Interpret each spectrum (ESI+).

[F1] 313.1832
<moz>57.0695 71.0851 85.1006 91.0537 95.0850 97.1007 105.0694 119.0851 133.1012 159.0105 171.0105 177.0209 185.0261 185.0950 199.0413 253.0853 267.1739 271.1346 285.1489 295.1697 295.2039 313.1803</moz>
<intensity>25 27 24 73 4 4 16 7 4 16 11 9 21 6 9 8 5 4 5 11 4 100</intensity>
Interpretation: Ion C17H29O3S+, likely [M+H]+ of C17H28O3S; structure open. Observed at 4 s.
Peaks: 57.0695: C4H9+; 71.0851: C5H11+; 85.1006: C6H13+; 91.0537: C7H7+; 95.0850: C7H11+; 97.1007: C7H13+; 105.0694: C8H9+; 119.0851: C9H11+; 133.1012: C10H13+; 159.0105: C6H7O3S+; 171.0105: C7H7O3S+; 185.0261: C8H9O3S+; 199.0413: C9H11O3S+; 271.1346: C14H23O3S+ loss of C3H6; 313.1803: C17H29O3S+ (precursor)

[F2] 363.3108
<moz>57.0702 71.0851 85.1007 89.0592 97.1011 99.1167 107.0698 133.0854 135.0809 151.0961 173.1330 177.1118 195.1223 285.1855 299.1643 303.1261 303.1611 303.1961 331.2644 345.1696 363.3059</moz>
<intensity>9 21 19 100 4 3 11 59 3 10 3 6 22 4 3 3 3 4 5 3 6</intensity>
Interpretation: [M+H]+ of C20H42O5: 3,6,9,12-Tetraoxatetracosan-1-ol, CCCCCCCCCCCCOCCOCCOCCOCCO, or an isomer much like it. Class: Organooxygen compounds. Observed at 10 s.
Peaks: 57.0702: C4H9+; 71.0851: C5H11+; 85.1007: C6H13+; 107.0698: C4H11O3+; 151.0961: C6H15O4+; 195.1223: C8H19O5+; 363.3059: C20H43O5+ (precursor)
Ranked candidates for C20H42O5 [M+H]+: 3,6,9,12-Tetraoxatetracosan-1-ol, CCCCCCCCCCCCOCCOCCOCCOCCO (0.43); not listed (0.57)

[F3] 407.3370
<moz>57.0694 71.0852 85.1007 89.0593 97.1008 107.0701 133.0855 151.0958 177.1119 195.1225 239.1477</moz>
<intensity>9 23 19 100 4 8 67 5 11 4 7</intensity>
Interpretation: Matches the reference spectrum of Laureth-5. Formula C22H46O6, ion [M+H]+, structure CCCCCCCCCCCCOCCOCCOCCOCCOCCO. The spectrum does not place double bonds or branches. Observed at 20 s.
Peaks: 57.0694: C4H9+; 71.0852: C5H11+; 85.1007: C6H13+; 97.1008: C7H13+; 151.0958: C6H15O4+; 195.1225: C8H19O5+; 239.1477: C10H23O6+

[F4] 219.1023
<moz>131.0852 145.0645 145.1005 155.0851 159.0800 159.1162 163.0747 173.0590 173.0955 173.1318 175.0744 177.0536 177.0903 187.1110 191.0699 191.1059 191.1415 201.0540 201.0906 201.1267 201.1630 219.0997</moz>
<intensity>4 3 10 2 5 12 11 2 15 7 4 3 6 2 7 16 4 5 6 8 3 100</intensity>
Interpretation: The ion is C13H15O3+. Observed at 25 s.
Peaks: 131.0852: C10H11+ loss of C3H4O3; 145.0645: C10H9O+ loss of C3H6O2; 145.1005: C11H13+ loss of C2H2O3; 155.0851: C12H11+ loss of CH2O2 + H2O; 159.0800: C11H11O+ loss of C2H4O2; 163.0747: C10H11O2+ loss of C3H4O; 173.0590: C11H9O2+ loss of C2H6O; 173.0955: C12H13O+ loss of CH2O2; 175.0744: C11H11O2+ loss of C2H4O; 177.0536: C10H9O3+ loss of C3H6; 177.0903: C11H13O2+ loss of C2H2O; 191.0699: C11H11O3+ loss of C2H4; 191.1059: C12H15O2+ loss of CO; 201.0906: C13H13O2+ loss of H2O; 219.0997: C13H15O3+ (precursor)
Ranked candidates for C13H16O4 [M+H-H2O]+: Ibuprofen carboxy acid, CC(Cc1ccc(C(C)C(=O)O)cc1)C(=O)O (0.15); not listed (0.85)

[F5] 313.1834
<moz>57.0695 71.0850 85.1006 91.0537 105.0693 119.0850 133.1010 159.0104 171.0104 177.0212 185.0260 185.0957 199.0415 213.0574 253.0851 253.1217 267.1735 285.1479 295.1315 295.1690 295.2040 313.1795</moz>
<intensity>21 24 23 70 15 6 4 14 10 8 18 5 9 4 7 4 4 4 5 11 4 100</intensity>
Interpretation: No annotation. Observed at 27 s.

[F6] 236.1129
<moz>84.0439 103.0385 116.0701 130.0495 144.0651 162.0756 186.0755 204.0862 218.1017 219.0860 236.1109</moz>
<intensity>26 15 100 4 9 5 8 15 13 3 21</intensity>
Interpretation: Ion C9H18NO6+, likely [M+H]+ of C9H17NO6; structure open. Observed at 39 s.
Peaks: 84.0439: C4H6NO+; 103.0385: C4H7O3+; 116.0701: C5H10NO2+; 130.0495: C5H8NO3+; 144.0651: C6H10NO3+ loss of C3H8O3; 162.0756: C6H12NO4+ loss of C3H6O2; 186.0755: C8H12NO4+ loss of CH6O2; 204.0862: C8H14NO5+ loss of CH4O; 218.1017: C9H16NO5+ loss of H2O; 236.1109: C9H18NO6+ (precursor)
Ranked candidates for C9H17NO6 [M+H]+: COC(=O)CCC(N)C(=O)OCC(O)CO (in silico) (0.14); not listed (0.86)

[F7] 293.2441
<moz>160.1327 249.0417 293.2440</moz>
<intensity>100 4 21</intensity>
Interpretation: [M+H]+ of C14H32N2O4: Edetol, CC(O)CN(CCN(CC(C)O)CC(C)O)CC(C)O, or an isomer much like it. Observed at 40 s.
Peaks: 160.1327: C8H18NO2+; 293.2440: C14H33N2O4+ (precursor)
Ranked candidates for C14H32N2O4 [M+H]+: Edetol, CC(O)CN(CCN(CC(C)O)CC(C)O)CC(C)O (0.45); not listed (0.55)

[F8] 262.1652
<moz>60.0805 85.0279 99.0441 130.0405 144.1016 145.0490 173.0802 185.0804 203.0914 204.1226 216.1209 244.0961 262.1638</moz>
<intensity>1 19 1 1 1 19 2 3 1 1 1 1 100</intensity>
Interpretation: [M+H]+ of CAR 5:0;O, C12H23NO5 (rule-based lipid annotation). Observed at 64 s.
Peaks: 60.0805: C3H10N+; 85.0279: C4H5O2+; 144.1016: C7H14NO2+; 145.0490: C6H9O4+; 173.0802: C8H13O4+ loss of C4H11NO; 185.0804: C9H13O4+ loss of C3H11NO; 203.0914: C9H15O5+ loss of C3H9N; 204.1226: C9H18NO4+ loss of C3H6O; 262.1638: C12H24NO5+ (precursor)

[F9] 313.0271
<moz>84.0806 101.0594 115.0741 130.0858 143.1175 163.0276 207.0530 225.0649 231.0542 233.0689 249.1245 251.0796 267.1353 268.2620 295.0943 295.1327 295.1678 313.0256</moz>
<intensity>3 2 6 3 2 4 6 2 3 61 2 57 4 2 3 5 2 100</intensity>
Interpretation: No annotation. Observed at 67 s.

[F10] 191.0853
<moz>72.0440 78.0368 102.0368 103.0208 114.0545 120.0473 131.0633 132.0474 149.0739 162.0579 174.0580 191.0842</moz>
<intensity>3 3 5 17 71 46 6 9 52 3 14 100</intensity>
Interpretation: Ion C7H15N2O2S+, likely [M+H]+ of C7H14N2O2S; structure open. Class: Carboxylic acids and derivatives. Observed at 72 s.
Peaks: 72.0440: C3H6NO+; 78.0368: C2H8NS+; 102.0368: C4H8NS+ loss of C3H7NO2; 103.0208: C4H7OS+ loss of C3H8N2O; 114.0545: C5H8NO2+ loss of C2H7NS; 120.0473: C4H10NOS+ loss of C3H5NO; 131.0633: C5H11N2S+ loss of C2H4O2; 132.0474: C5H10NOS+ loss of C2H5NO; 149.0739: C5H13N2OS+ loss of C2H2O; 162.0579: C6H12NO2S+ loss of CH3N; 174.0580: C7H12NO2S+ loss of NH3; 191.0842: C7H15N2O2S+ (precursor)
Ranked candidates for C7H14N2O2S [M+H]+: S-[2-(3-aminopropanoylamino)ethyl] ethanethioate, CC(=O)SCCNC(=O)CCN (0.38); CC(=O)NCCC(=O)SCCN (in silico) (0.04); not listed (0.58)

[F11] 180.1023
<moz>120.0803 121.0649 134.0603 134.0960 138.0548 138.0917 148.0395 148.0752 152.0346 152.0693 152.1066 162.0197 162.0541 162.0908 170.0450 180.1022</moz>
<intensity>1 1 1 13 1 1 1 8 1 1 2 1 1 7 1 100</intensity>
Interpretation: Ion C10H14NO2+, likely [M+H]+ of C10H13NO2; structure open. Observed at 83 s.
Peaks: 120.0803: C8H10N+ loss of C2H4O2; 121.0649: C8H9O+ loss of C2H5NO; 134.0603: C8H8NO+ loss of C2H6O; 134.0960: C9H12N+ loss of CH2O2; 138.0548: C7H8NO2+ loss of C3H6; 138.0917: C8H12NO+ loss of C2H2O; 148.0752: C9H10NO+ loss of CH4O; 152.0693: C8H10NO2+ loss of C2H4; 152.1066: C9H14NO+ loss of CO; 162.0908: C10H12NO+ loss of H2O; 180.1022: C10H14NO2+ (precursor)
Ranked candidates for C10H13NO2 [M+H]+: N-Methylphenylalanine, CNC(Cc1ccccc1)C(=O)O (0.06); fusaric acid, CCCCc1ccc(C(=O)O)nc1 (0.04); not listed (0.90)

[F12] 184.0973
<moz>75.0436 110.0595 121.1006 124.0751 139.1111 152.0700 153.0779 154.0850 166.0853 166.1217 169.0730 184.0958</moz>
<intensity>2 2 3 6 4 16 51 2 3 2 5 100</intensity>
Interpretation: Ion C9H14NO3+, likely [M+H]+ of C9H13NO3; structure open. Observed at 83 s.
Peaks: 110.0595: C6H8NO+ loss of C3H6O2; 124.0751: C7H10NO+ loss of C2H4O2; 152.0700: C8H10NO2+ loss of CH4O; 153.0779: C8H11NO2+•; 166.0853: C9H12NO2+ loss of H2O; 184.0958: C9H14NO3+ (precursor)
Ranked candidates for C9H13NO3 [M+H]+: 3,4,5-trimethoxyaniline, COc1cc(N)cc(OC)c1OC (0.31); 2,4,6-Trimethoxyaniline, COc1cc(OC)c(N)c(OC)c1 (0.05); not listed (0.64)

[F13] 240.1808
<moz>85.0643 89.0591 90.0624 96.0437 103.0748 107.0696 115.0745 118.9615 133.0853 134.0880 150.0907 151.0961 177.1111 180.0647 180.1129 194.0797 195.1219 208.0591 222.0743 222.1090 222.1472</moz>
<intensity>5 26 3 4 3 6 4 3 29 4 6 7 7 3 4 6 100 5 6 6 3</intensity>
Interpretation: Ion C10H26NO5+, likely [M+NH4]+ of C10H22O5; structure open. Observed at 91 s.
Peaks: 85.0643: C5H9O+; 89.0591: C4H9O2+; 107.0696: C4H11O3+; 115.0745: C6H11O2+; 151.0961: C6H15O4+ loss of C4H11NO; 177.1111: C8H17O4+ loss of C2H9NO; 195.1219: C8H19O5+ loss of C2H7N
Ranked candidates for C10H22O5 [M+NH4]+: 3,6,9,12-Tetraoxatetradecan-1-ol, CCOCCOCCOCCOCCO (0.43); not listed (0.57)

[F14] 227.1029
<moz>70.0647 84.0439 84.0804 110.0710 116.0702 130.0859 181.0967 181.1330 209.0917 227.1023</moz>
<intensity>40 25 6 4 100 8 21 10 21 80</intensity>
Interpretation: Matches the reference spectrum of PyroGlu-Pro. Formula C10H14N2O4, ion [M+H]+, structure O=C1CCC(C(=O)N2CCCC2C(=O)O)N1. Observed at 92 s.
Peaks: 70.0647: C4H8N+ pyrrolinium (proline/pyrrolidine immonium); 84.0439: C4H6NO+ from *C1CCC(=O)N1; 84.0804: C5H10N+; 116.0702: C5H10NO2+; 181.0967: C9H13N2O2+ loss of CH2O2; 209.0917: C10H13N2O3+ loss of H2O; 227.1023: C10H15N2O4+ (precursor)

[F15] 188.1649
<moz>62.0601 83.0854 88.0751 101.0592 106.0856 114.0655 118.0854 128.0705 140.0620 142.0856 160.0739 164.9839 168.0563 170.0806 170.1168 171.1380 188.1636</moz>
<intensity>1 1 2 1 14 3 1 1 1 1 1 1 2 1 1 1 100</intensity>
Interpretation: Ion C10H22NO2+, likely [M+H]+ of C10H21NO2; structure open. Observed at 96 s.
Peaks: 62.0601: C2H8NO+; 83.0854: C6H11+; 88.0751: C4H10NO+; 101.0592: C5H9O2+ loss of C5H13N; 106.0856: C4H12NO2+ loss of C6H10; 118.0854: C5H12NO2+ loss of C5H10; 171.1380: C10H19O2+ loss of NH3; 188.1636: C10H22NO2+ (precursor)
Ranked candidates for C10H21NO2 [M+H]+: Cyclohexyldiethanolamine, OCCN(CCO)C1CCCCC1 (0.29); not listed (0.71)

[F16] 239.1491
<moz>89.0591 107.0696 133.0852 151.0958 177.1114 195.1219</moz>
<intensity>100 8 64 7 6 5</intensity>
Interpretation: The ion is C10H23O6+. Possibly formed in the source. Observed at 102 s.
Peaks: 89.0591: C4H9O2+; 107.0696: C4H11O3+; 133.0852: C6H13O3+; 151.0958: C6H15O4+ loss of C4H8O2; 177.1114: C8H17O4+ loss of C2H6O2; 195.1219: C8H19O5+ loss of C2H4O

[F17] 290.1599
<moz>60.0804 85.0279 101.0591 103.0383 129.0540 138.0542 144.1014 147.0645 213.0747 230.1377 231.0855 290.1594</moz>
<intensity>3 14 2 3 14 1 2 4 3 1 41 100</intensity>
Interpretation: The ion is C13H24NO6+. Observed at 106 s.
Peaks: 60.0804: C3H10N+; 85.0279: C4H5O2+; 101.0591: C5H9O2+; 103.0383: C4H7O3+; 129.0540: C6H9O3+; 144.1014: C7H14NO2+; 147.0645: C6H11O4+; 213.0747: C10H13O5+ loss of C3H11NO; 231.0855: C10H15O6+ loss of C3H9N; 290.1594: C13H24NO6+ (precursor)

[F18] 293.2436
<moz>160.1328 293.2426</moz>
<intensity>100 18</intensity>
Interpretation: Best structure, with high confidence: Edetol, CC(O)CN(CCN(CC(C)O)CC(C)O)CC(C)O (C14H32N2O4, [M+H]+). Class: Organonitrogen compounds. Observed at 109 s.
Peaks: 160.1328: C8H18NO2+ from *CCN(CC(C)O)CC(C)O; 293.2426: C14H33N2O4+ (precursor)
Ranked candidates for C14H32N2O4 [M+H]+: Edetol, CC(O)CN(CCN(CC(C)O)CC(C)O)CC(C)O (0.94); not listed (0.06)

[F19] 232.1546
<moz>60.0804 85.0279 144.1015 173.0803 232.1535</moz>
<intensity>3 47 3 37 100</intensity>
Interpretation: Fragments are those of a acylcarnitine. Mass fits CAR 4:0, C11H21NO4, as [M+H]+. Observed at 115 s.
Peaks: 60.0804: C3H10N+; 85.0279: C4H5O2+; 144.1015: C7H14NO2+ loss of C4H8O2; 173.0803: C8H13O4+ loss of C3H9N; 232.1535: C11H22NO4+ (precursor)

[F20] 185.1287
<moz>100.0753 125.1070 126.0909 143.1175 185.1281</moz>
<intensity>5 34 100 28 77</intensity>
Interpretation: The ion is C9H17N2O2+. Class: Pyrrolidines. Observed at 116 s.
Peaks: 100.0753: C5H10NO+ loss of C4H7NO; 125.1070: C7H13N2+ loss of C2H4O2; 126.0909: C7H12NO+ loss of C2H5NO; 143.1175: C7H15N2O+ loss of C2H2O; 185.1281: C9H17N2O2+ (precursor)

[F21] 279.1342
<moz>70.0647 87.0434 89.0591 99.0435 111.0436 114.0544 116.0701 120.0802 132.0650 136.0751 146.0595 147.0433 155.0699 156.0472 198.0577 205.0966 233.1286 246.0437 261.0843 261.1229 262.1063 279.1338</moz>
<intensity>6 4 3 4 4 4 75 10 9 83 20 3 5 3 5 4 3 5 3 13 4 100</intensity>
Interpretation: Formula C14H18N2O4, ion [M+H]+. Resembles tyrosyl-proline (NC(Cc1ccc(O)cc1)C(=O)N1CCCC1C(=O)O) but not peak for peak; possibly an isomer. Observed at 119 s.
Peaks: 70.0647: C4H8N+; 114.0544: C5H8NO2+; 116.0701: C5H10NO2+; 120.0802: C8H10N+; 132.0650: C5H10NO3+; 136.0751: C8H10NO+; 147.0433: C9H7O2+; 262.1063: C14H16NO4+ loss of NH3; 279.1338: C14H19N2O4+ (precursor)

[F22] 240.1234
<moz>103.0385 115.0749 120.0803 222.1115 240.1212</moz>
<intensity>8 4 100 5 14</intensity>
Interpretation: Ion C12H18NO4+, likely [M+H]+ of C12H17NO4; structure open. Observed at 119 s.
Peaks: 103.0385: C4H7O3+; 120.0803: C8H10N+; 222.1115: C12H16NO3+ loss of H2O; 240.1212: C12H18NO4+ (precursor)
Ranked candidates for C12H17NO4 [M+H]+: 2,3-dihydroxypropyl (2S)-2-amino-3-phenylpropanoate, NC(Cc1ccccc1)C(=O)OCC(O)CO (0.42); NC(Cc1ccccc1)C(=O)OC(CO)CO (in silico) (0.04); not listed (0.54)

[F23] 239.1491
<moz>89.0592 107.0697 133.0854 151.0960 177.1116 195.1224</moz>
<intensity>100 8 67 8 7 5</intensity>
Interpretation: The ion is C10H23O6+. Observed at 130 s.
Peaks: 89.0592: C4H9O2+; 107.0697: C4H11O3+; 133.0854: C6H13O3+; 151.0960: C6H15O4+ loss of C4H8O2; 177.1116: C8H17O4+ loss of C2H6O2; 195.1224: C8H19O5+ loss of C2H4O

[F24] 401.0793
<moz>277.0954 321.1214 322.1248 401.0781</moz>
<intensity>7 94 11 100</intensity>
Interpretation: Unassigned. Observed at 132 s.

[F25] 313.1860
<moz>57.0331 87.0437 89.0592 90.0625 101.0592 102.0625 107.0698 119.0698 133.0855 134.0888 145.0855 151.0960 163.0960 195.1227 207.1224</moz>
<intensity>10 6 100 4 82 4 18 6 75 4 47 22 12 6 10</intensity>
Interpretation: Ion C13H29O8+, likely [M+H]+ of C13H28O8; structure open. Observed at 142 s.
Peaks: 57.0331: C3H5O+; 87.0437: C4H7O2+; 89.0592: C4H9O2+; 101.0592: C5H9O2+; 107.0698: C4H11O3+; 119.0698: C5H11O3+; 133.0855: C6H13O3+; 145.0855: C7H13O3+; 151.0960: C6H15O4+; 163.0960: C7H15O4+; 195.1227: C8H19O5+; 207.1224: C9H19O5+

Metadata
Source given for the study: environmental samples
Mass spectrometer: LTQ Orbitrap Elite
Setting: river water (Tijuana River)
Site: Tijuana River
Material: seawater or river water
Method: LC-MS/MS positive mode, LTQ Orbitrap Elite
Latitude and longitude as deposited: 32.55 N, 117.08 W
Extract: PPL solid-phase extraction
Study: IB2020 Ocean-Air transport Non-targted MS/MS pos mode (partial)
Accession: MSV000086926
